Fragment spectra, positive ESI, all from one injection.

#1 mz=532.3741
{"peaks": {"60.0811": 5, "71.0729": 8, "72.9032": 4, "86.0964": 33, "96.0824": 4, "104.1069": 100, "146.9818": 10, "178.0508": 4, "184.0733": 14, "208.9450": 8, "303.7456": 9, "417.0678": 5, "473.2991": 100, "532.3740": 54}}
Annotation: Lipid LPC O-18:0 (C26H56NO6P, [M+Na]+), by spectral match. The spectrum gives chain length, not branching or attachment site. It comes off at 607 s. Energy setting: 40.
Peaks:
  m/z 532.3740 precursor
  m/z 473.2991 C23H47NaO6P+
  m/z 146.9818 C2H5NaO4P+
  m/z 104.1069 C5H14NO+
  m/z 86.0964 C5H12N+
  m/z 60.0811 C3H10N+

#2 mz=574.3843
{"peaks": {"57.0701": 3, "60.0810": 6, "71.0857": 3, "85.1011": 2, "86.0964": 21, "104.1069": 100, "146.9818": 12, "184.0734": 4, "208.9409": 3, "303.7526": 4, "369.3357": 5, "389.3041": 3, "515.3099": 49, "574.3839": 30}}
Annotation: Ion C28H58NNaO7P+, likely [M+Na]+ of C28H58NO7P; structure open. It comes off at 611 s. Energy setting: 40.
Peaks:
  m/z 574.3839 precursor
  m/z 515.3099 C25H49NaO7P+
  m/z 369.3357 C23H45O3+
  m/z 146.9818 C2H5NaO4P+
  m/z 104.1069 C5H14NO+
  m/z 86.0964 C5H12N+
  m/z 60.0810 C3H10N+

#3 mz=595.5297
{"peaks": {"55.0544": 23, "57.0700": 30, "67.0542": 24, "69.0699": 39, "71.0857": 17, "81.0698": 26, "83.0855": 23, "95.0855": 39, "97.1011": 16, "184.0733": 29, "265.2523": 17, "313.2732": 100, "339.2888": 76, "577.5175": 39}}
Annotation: Best formula C37H70O5 as [M+H]+; not identified further. It comes off at 612 s. Energy setting: 40.
Peaks:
  m/z 577.5175 C37H69O4+
  m/z 339.2888 C21H39O3+
  m/z 313.2732 C19H37O3+
  m/z 265.2523 C18H33O+
  m/z 97.1011 C7H13+
  m/z 95.0855 C7H11+
  m/z 83.0855 C6H11+
  m/z 81.0698 C6H9+
  m/z 71.0857 C5H11+
  m/z 69.0699 C5H9+
  m/z 67.0542 C5H7+
  m/z 57.0700 C4H9+
  m/z 55.0544 C4H7+

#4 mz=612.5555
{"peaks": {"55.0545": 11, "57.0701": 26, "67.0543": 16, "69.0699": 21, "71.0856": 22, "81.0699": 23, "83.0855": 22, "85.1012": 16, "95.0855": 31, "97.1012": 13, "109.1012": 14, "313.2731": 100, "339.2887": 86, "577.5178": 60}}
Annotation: Head-group and chain ions give diacylglycerol: DG 16:0_18:1, C37H70O5, [M+NH4]+. Chain lengths come from the fragments; sn-positions and double-bond positions are open. It comes off at 613 s. Energy setting: 40.
Peaks:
  m/z 577.5178 C37H69O4+
  m/z 339.2887 C21H39O3+
  m/z 313.2731 C19H37O3+
  m/z 109.1012 C8H13+
  m/z 97.1012 C7H13+
  m/z 95.0855 C7H11+
  m/z 85.1012 C6H13+
  m/z 83.0855 C6H11+
  m/z 81.0699 C6H9+
  m/z 71.0856 C5H11+
  m/z 69.0699 C5H9+
  m/z 67.0543 C5H7+
  m/z 57.0701 C4H9+
  m/z 55.0545 C4H7+

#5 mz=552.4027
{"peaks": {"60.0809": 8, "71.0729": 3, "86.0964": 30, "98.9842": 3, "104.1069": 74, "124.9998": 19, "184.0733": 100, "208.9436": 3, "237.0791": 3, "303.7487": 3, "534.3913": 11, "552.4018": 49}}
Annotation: Level 3: LPC 20:0 | C28H58NO7P | [M+H]+. It comes off at 613 s. Energy setting: 40.
Peaks:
  m/z 552.4018 precursor
  m/z 534.3913 C28H57NO6P+
  m/z 124.9998 C2H6O4P+
  m/z 104.1069 C5H14NO+
  m/z 86.0964 C5H12N+
  m/z 60.0809 C3H10N+

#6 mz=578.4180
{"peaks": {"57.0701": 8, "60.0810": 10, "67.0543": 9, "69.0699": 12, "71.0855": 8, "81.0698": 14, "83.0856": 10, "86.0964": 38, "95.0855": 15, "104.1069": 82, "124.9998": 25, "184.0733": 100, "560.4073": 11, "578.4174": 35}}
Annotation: [M+H]+ of LPC 22:1, C30H60NO7P (rule-based lipid annotation). It comes off at 614 s. Energy setting: 40.
Peaks:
  m/z 578.4174 precursor
  m/z 560.4073 C30H59NO6P+
  m/z 124.9998 C2H6O4P+
  m/z 104.1069 C5H14NO+
  m/z 95.0855 C7H11+
  m/z 86.0964 C5H12N+
  m/z 83.0856 C6H11+
  m/z 81.0698 C6H9+
  m/z 71.0855 C5H11+
  m/z 69.0699 C5H9+
  m/z 67.0543 C5H7+
  m/z 60.0810 C3H10N+
  m/z 57.0701 C4H9+

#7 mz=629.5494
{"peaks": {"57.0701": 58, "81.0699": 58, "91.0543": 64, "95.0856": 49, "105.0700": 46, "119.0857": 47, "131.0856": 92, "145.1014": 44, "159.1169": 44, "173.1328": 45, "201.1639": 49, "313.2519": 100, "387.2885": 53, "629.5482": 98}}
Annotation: The ion is C41H73O4+. It comes off at 614 s. Energy setting: 40.
Peaks:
  m/z 629.5482 precursor
  m/z 387.2885 C25H39O3+
  m/z 313.2519 C22H33O+
  m/z 201.1639 C15H21+
  m/z 173.1328 C13H17+
  m/z 159.1169 C12H15+
  m/z 145.1014 C11H13+
  m/z 131.0856 C10H11+
  m/z 119.0857 C9H11+
  m/z 105.0700 C8H9+
  m/z 95.0856 C7H11+
  m/z 91.0543 C7H7+
  m/z 81.0699 C6H9+
  m/z 57.0701 C4H9+

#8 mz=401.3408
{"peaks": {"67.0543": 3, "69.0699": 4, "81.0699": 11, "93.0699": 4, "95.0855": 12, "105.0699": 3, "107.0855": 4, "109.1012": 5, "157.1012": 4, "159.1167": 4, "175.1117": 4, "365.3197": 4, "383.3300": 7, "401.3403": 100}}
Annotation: Ion C27H45O2+, likely [M+H]+ of C27H44O2; structure open. Likely class: Steroids and steroid derivatives. It comes off at 617 s. Energy setting: 40.
Structure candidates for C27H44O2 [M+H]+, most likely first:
  14% 5alpha-Cholestane-3,6-dione, CC(C)CCCC(C)C1CCC2C3CC(=O)C4CC(=O)CCC4(C)C3CCC12C
  7% CC(C)CCCC(C)C1CCC2C3CCC4(O)C(=O)C=CCC4(C)C3CCC12C
  4% CC(C)CCCC(C)C1CCC2C3C(C=O)=C4CC(O)CCC4(C)C3CCC12C
  4% alfacalcidol, C=C1C(=CC=C2CCCC3(C)C2CCC3C(C)CCCC(C)C)CC(O)CC1O
  3% CC(C)CCCC(C)C1CCC2C3CCC45OC4C(=O)CCC5(C)C3CCC12C
  68% other
Peaks:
  m/z 401.3403 precursor
  m/z 383.3300 C27H43O+
  m/z 365.3197 C27H41+
  m/z 175.1117 C12H15O+
  m/z 159.1167 C12H15+
  m/z 157.1012 C12H13+
  m/z 109.1012 C8H13+
  m/z 107.0855 C8H11+
  m/z 105.0699 C8H9+
  m/z 95.0855 C7H11+
  m/z 93.0699 C7H9+
  m/z 81.0699 C6H9+
  m/z 69.0699 C5H9+
  m/z 67.0543 C5H7+

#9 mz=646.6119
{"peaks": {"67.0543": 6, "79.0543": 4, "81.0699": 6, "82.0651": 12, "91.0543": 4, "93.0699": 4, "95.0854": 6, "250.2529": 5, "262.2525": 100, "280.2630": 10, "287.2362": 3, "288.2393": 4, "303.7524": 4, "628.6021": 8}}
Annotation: Ion C42H80NO3+, likely [M+H]+ of C42H79NO3; structure open. It comes off at 619 s. Energy setting: 40.
Peaks:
  m/z 628.6021 C42H78NO2+
  m/z 280.2630 C18H34NO+
  m/z 262.2525 C18H32N+
  m/z 250.2529 C17H32N+
  m/z 95.0854 C7H11+
  m/z 93.0699 C7H9+
  m/z 82.0651 C5H8N+
  m/z 81.0699 C6H9+
  m/z 79.0543 C6H7+
  m/z 67.0543 C5H7+

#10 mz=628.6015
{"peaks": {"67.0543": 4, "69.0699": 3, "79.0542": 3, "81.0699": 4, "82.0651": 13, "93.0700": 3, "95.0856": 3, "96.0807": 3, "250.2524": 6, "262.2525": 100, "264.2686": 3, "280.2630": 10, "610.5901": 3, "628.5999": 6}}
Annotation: The ion is C42H78NO2+. It comes off at 620 s. Energy setting: 40.
Peaks:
  m/z 628.5999 precursor
  m/z 280.2630 C18H34NO+
  m/z 262.2525 C18H32N+
  m/z 250.2524 C17H32N+
  m/z 82.0651 C5H8N+
  m/z 81.0699 C6H9+
  m/z 67.0543 C5H7+

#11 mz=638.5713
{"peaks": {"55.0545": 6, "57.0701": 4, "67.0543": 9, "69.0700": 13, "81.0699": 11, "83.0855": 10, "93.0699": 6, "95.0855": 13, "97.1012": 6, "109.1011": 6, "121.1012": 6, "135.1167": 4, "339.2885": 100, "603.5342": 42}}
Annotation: Lipid: DG 18:1_18:1 (C39H72O5, [M+NH4]+). It comes off at 624 s. Energy setting: 40.
Peaks:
  m/z 603.5342 C39H71O4+
  m/z 339.2885 C21H39O3+
  m/z 135.1167 C10H15+
  m/z 121.1012 C9H13+
  m/z 109.1011 C8H13+
  m/z 97.1012 C7H13+
  m/z 95.0855 C7H11+
  m/z 93.0699 C7H9+
  m/z 83.0855 C6H11+
  m/z 81.0699 C6H9+
  m/z 69.0700 C5H9+
  m/z 67.0543 C5H7+
  m/z 57.0701 C4H9+
  m/z 55.0545 C4H7+

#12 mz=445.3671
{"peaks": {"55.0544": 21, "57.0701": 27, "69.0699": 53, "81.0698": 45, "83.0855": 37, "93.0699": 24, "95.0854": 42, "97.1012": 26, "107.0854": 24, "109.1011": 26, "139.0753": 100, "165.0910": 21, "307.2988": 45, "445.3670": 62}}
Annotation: The ion is C29H49O3+. It comes off at 629 s. Energy setting: 40.
Peaks:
  m/z 445.3670 precursor
  m/z 307.2988 C21H39O+
  m/z 165.0910 C10H13O2+
  m/z 139.0753 C8H11O2+
  m/z 109.1011 C8H13+
  m/z 107.0854 C8H11+
  m/z 97.1012 C7H13+
  m/z 95.0854 C7H11+
  m/z 93.0699 C7H9+
  m/z 83.0855 C6H11+
  m/z 81.0698 C6H9+
  m/z 69.0699 C5H9+
  m/z 57.0701 C4H9+
  m/z 55.0544 C4H7+

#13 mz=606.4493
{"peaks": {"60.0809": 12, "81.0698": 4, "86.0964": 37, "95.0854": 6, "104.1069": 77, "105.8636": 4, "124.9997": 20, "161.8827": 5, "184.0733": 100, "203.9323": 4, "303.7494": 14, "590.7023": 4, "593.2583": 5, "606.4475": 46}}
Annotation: Lipid: LPC 24:1 (C32H64NO7P, [M+H]+). It comes off at 633 s. Energy setting: 40.
Peaks:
  m/z 606.4475 precursor
  m/z 124.9997 C2H6O4P+
  m/z 104.1069 C5H14NO+
  m/z 95.0854 C7H11+
  m/z 86.0964 C5H12N+
  m/z 81.0698 C6H9+
  m/z 60.0809 C3H10N+

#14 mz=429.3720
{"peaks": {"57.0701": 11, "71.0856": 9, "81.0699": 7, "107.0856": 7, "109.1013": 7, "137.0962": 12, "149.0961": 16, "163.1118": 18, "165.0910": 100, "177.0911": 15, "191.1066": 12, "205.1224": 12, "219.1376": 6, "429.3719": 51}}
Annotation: The ion is C29H49O2+. Likely class: Prenol lipids. It comes off at 644 s. Energy setting: 40.
Peaks:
  m/z 429.3719 precursor
  m/z 219.1376 C14H19O2+
  m/z 205.1224 C13H17O2+
  m/z 191.1066 C12H15O2+
  m/z 177.0911 C11H13O2+
  m/z 165.0910 C10H13O2+
  m/z 163.1118 C11H15O+
  m/z 149.0961 C10H13O+
  m/z 137.0962 C9H13O+
  m/z 109.1013 C8H13+
  m/z 107.0856 C8H11+
  m/z 81.0699 C6H9+
  m/z 71.0856 C5H11+
  m/z 57.0701 C4H9+

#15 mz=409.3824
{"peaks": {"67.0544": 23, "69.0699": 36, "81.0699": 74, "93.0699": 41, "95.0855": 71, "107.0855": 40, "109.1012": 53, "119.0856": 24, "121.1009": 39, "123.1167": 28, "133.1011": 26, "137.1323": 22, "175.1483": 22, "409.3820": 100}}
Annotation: The ion is C30H49+. It comes off at 645 s. Energy setting: 40.
Peaks:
  m/z 409.3820 precursor
  m/z 175.1483 C13H19+
  m/z 137.1323 C10H17+
  m/z 133.1011 C10H13+
  m/z 123.1167 C9H15+
  m/z 121.1009 C9H13+
  m/z 119.0856 C9H11+
  m/z 109.1012 C8H13+
  m/z 107.0855 C8H11+
  m/z 95.0855 C7H11+
  m/z 93.0699 C7H9+
  m/z 81.0699 C6H9+
  m/z 69.0699 C5H9+
  m/z 67.0544 C5H7+

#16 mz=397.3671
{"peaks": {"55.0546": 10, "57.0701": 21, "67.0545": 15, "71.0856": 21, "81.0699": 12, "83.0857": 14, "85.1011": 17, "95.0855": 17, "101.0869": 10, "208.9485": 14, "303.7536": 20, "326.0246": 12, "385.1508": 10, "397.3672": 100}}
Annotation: The ion is C25H49O3+. It comes off at 645 s. Energy setting: 40.
Peaks:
  m/z 397.3672 precursor
  m/z 95.0855 C7H11+
  m/z 85.1011 C6H13+
  m/z 83.0857 C6H11+
  m/z 81.0699 C6H9+
  m/z 71.0856 C5H11+
  m/z 67.0545 C5H7+
  m/z 57.0701 C4H9+
  m/z 55.0546 C4H7+

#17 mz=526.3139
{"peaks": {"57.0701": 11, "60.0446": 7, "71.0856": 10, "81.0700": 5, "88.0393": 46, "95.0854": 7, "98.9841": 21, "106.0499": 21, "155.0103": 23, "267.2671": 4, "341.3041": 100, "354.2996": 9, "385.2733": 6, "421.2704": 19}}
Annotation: Level 3: C24H48NO9P | [M+H]+ | LPS 18:0 or isomer. Belongs to lysophosphatidylserine. It comes off at 651 s. Energy setting: 40.
Peaks:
  m/z 421.2704 C21H42O6P+
  m/z 354.2996 C21H40NO3+
  m/z 341.3041 C21H41O3+
  m/z 267.2671 C18H35O+
  m/z 155.0103 C3H8O5P+
  m/z 106.0499 C3H8NO3+
  m/z 98.9841 H4O4P+
  m/z 95.0854 C7H11+

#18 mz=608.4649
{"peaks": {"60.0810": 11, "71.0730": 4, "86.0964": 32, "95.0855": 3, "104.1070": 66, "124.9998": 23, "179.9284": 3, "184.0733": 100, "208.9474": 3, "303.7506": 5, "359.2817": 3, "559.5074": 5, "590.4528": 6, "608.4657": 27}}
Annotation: LPC 24:0, C32H66NO7P, [M+H]+; lysophosphatidylcholine by its class-specific fragments. It comes off at 652 s. Energy setting: 40.
Peaks:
  m/z 608.4657 precursor
  m/z 590.4528 C32H65NO6P+
  m/z 124.9998 C2H6O4P+
  m/z 104.1070 C5H14NO+
  m/z 86.0964 C5H12N+
  m/z 60.0810 C3H10N+

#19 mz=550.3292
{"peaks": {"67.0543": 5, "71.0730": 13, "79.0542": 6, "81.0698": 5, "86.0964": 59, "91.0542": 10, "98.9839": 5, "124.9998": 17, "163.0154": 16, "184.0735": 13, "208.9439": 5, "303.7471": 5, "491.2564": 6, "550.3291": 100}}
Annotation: Best ion formula, uncertain: C30H49NO6P+. Likely class: Glycerophospholipids. It comes off at 658 s. Energy setting: 40.
Structure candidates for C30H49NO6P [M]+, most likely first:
  9% CCC=CCC=CCC=CCC=CCC=CCC=CCCC(=O)OCC1COP(=O)(OCC[N+](C)(C)C)O1 (in silico)
  91% other
Peaks:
  m/z 550.3291 precursor
  m/z 491.2564 C27H40O6P+
  m/z 163.0154 C5H8O4P+
  m/z 124.9998 C2H6O4P+
  m/z 98.9839 H4O4P+
  m/z 91.0542 C7H7+
  m/z 86.0964 C5H12N+
  m/z 81.0698 C6H9+
  m/z 79.0542 C6H7+
  m/z 67.0543 C5H7+

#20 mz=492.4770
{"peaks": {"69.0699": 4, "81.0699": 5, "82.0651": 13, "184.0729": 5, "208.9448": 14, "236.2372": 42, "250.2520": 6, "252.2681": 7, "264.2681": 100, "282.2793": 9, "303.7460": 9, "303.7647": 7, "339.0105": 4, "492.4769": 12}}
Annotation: ceramide; Cer 32:1;O2; C32H63NO3; [M+H-H2O]+. It comes off at 660 s. Energy setting: 40.
Peaks:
  m/z 492.4769 precursor
  m/z 282.2793 C18H36NO+
  m/z 264.2681 C18H34N+
  m/z 252.2681 C17H34N+
  m/z 250.2520 C17H32N+
  m/z 236.2372 C16H30N+
  m/z 82.0651 C5H8N+
  m/z 81.0699 C6H9+
  m/z 69.0699 C5H9+

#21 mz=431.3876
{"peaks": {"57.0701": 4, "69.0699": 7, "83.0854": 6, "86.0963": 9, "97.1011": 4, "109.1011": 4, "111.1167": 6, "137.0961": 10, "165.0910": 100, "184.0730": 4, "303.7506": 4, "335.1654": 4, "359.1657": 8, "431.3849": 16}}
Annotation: [M+H]+ of C29H50O2: alpha-Tocopherol, Cc1c(C)c2c(c(C)c1O)CCC(C)(CCCC(C)CCCC(C)CCCC(C)C)O2, or an isomer much like it. Likely class: Prenol lipids. It comes off at 677 s. Energy setting: 40.
Structure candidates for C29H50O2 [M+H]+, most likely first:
  41% alpha-Tocopherol, Cc1c(C)c2c(c(C)c1O)CCC(C)(CCCC(C)CCCC(C)CCCC(C)C)O2
  3% COc1cc2c(c(C)c1C)OC(C)(CCCC(C)CCCC(C)CCCC(C)C)CC2
  56% other
Peaks:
  m/z 431.3849 precursor
  m/z 165.0910 C10H13O2+
  m/z 137.0961 C9H13O+
  m/z 111.1167 C8H15+
  m/z 97.1011 C7H13+
  m/z 83.0854 C6H11+
  m/z 69.0699 C5H9+

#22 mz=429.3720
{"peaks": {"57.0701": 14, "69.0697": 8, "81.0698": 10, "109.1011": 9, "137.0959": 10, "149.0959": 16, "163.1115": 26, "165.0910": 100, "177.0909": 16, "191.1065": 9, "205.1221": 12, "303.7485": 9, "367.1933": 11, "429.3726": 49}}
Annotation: The ion is C29H49O2+. Likely class: Prenol lipids. It comes off at 678 s. Energy setting: 40.
Structure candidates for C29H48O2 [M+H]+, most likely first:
  26% Cc1c(C)c2c(c(C)c1O)CCC(C)(C=CCC(C)CCCC(C)CCCC(C)C)O2
  74% other
Peaks:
  m/z 429.3726 precursor
  m/z 205.1221 C13H17O2+
  m/z 191.1065 C12H15O2+
  m/z 177.0909 C11H13O2+
  m/z 165.0910 C10H13O2+
  m/z 163.1115 C11H15O+
  m/z 149.0959 C10H13O+
  m/z 137.0959 C9H13O+
  m/z 109.1011 C8H13+
  m/z 81.0698 C6H9+
  m/z 69.0697 C5H9+
  m/z 57.0701 C4H9+

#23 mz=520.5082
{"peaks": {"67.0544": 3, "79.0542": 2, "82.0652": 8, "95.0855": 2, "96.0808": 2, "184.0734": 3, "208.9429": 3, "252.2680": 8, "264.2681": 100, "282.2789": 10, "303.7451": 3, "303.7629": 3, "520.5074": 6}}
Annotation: Cer 18:1;O2/16:0, C34H67NO3, [M+H-H2O]+; ceramide by its class-specific fragments. It comes off at 692 s. Energy setting: 40.
Peaks:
  m/z 520.5074 precursor
  m/z 282.2789 C18H36NO+
  m/z 264.2681 C18H34N+
  m/z 252.2680 C17H34N+
  m/z 82.0652 C5H8N+

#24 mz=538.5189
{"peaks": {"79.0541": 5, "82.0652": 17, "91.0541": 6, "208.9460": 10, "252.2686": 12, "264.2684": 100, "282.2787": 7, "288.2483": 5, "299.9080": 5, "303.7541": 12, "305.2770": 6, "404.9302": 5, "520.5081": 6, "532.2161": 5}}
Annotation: Cer 18:1;O2/16:0, C34H67NO3, [M+H]+; ceramide by its class-specific fragments. It comes off at 692 s. Energy setting: 40.
Peaks:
  m/z 520.5081 C34H66NO2+
  m/z 282.2787 C18H36NO+
  m/z 264.2684 C18H34N+
  m/z 252.2686 C17H34N+
  m/z 91.0541 C7H7+
  m/z 82.0652 C5H8N+
  m/z 79.0541 C6H7+

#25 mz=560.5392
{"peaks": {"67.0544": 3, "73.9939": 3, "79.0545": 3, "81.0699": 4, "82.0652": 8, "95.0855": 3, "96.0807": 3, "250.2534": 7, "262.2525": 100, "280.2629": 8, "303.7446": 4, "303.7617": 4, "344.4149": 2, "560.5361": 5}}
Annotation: The ion is C37H70NO2+. Likely class: Fatty Acyls. It comes off at 718 s. Energy setting: 40.
Peaks:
  m/z 560.5361 precursor
  m/z 280.2629 C18H34NO+
  m/z 262.2525 C18H32N+
  m/z 250.2534 C17H32N+
  m/z 82.0652 C5H8N+

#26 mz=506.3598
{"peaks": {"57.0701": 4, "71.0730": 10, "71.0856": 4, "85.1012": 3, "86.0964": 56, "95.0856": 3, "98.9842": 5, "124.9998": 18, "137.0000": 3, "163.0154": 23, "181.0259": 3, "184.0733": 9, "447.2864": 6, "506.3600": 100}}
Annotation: The ion is C26H53NO6P+. Likely class: Glycerophospholipids. It comes off at 725 s. Energy setting: 40.
Peaks:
  m/z 506.3600 precursor
  m/z 447.2864 C23H44O6P+
  m/z 181.0259 C5H10O5P+
  m/z 163.0154 C5H8O4P+
  m/z 137.0000 C3H6O4P+
  m/z 124.9998 C2H6O4P+
  m/z 98.9842 H4O4P+
  m/z 95.0856 C7H11+
  m/z 86.0964 C5H12N+
  m/z 85.1012 C6H13+
  m/z 71.0856 C5H11+
  m/z 57.0701 C4H9+

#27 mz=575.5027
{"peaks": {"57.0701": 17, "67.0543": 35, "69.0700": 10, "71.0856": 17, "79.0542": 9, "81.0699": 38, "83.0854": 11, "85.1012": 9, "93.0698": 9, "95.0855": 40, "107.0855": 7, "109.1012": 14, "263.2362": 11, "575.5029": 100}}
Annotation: The ion is C37H67O4+. It comes off at 752 s. Energy setting: 40.
Peaks:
  m/z 575.5029 precursor
  m/z 263.2362 C18H31O+
  m/z 109.1012 C8H13+
  m/z 107.0855 C8H11+
  m/z 95.0855 C7H11+
  m/z 93.0698 C7H9+
  m/z 85.1012 C6H13+
  m/z 83.0854 C6H11+
  m/z 81.0699 C6H9+
  m/z 79.0542 C6H7+
  m/z 71.0856 C5H11+
  m/z 69.0700 C5H9+
  m/z 67.0543 C5H7+
  m/z 57.0701 C4H9+

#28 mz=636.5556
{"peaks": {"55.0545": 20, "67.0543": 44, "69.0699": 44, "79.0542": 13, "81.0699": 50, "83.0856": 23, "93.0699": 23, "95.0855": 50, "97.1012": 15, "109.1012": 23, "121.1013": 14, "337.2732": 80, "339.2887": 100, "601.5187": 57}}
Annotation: Lipid: DG 18:1_18:2 (C39H70O5, [M+NH4]+). It comes off at 762 s. Energy setting: 40.
Peaks:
  m/z 601.5187 C39H69O4+
  m/z 339.2887 C21H39O3+
  m/z 337.2732 C21H37O3+
  m/z 121.1013 C9H13+
  m/z 109.1012 C8H13+
  m/z 97.1012 C7H13+
  m/z 95.0855 C7H11+
  m/z 93.0699 C7H9+
  m/z 83.0856 C6H11+
  m/z 81.0699 C6H9+
  m/z 79.0542 C6H7+
  m/z 69.0699 C5H9+
  m/z 67.0543 C5H7+
  m/z 55.0545 C4H7+

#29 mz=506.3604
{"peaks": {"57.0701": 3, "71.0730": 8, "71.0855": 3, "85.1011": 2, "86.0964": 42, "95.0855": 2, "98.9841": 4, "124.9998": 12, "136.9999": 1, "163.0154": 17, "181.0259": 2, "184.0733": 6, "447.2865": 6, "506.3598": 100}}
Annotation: The ion is C26H53NO6P+. Likely class: Glycerophospholipids. It comes off at 763 s. Energy setting: 40.
Peaks:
  m/z 506.3598 precursor
  m/z 447.2865 C23H44O6P+
  m/z 181.0259 C5H10O5P+
  m/z 163.0154 C5H8O4P+
  m/z 124.9998 C2H6O4P+
  m/z 98.9841 H4O4P+
  m/z 95.0855 C7H11+
  m/z 86.0964 C5H12N+
  m/z 85.1011 C6H13+
  m/z 71.0855 C5H11+
  m/z 57.0701 C4H9+

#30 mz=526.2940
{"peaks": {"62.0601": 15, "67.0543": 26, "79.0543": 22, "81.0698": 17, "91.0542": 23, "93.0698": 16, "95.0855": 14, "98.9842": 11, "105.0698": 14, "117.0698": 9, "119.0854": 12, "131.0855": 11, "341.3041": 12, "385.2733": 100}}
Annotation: The ion is C27H45NO7P+. Likely class: Glycerophospholipids. It comes off at 774 s. Energy setting: 40.
Peaks:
  m/z 385.2733 C25H37O3+
  m/z 341.3041 C21H41O3+
  m/z 131.0855 C10H11+
  m/z 119.0854 C9H11+
  m/z 117.0698 C9H9+
  m/z 105.0698 C8H9+
  m/z 98.9842 H4O4P+
  m/z 95.0855 C7H11+
  m/z 93.0698 C7H9+
  m/z 91.0542 C7H7+
  m/z 81.0698 C6H9+
  m/z 79.0543 C6H7+
  m/z 67.0543 C5H7+
  m/z 62.0601 C2H8NO+

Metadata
Species: Homo sapiens
Instrument: Thermo Q Exactive HF-X Orbitrap
Method: reversed phase C18, positive mode
Material: monocytes (cultured cells)
Treatment: beta-glucan
This injection: sample source: Cultured cells
Study: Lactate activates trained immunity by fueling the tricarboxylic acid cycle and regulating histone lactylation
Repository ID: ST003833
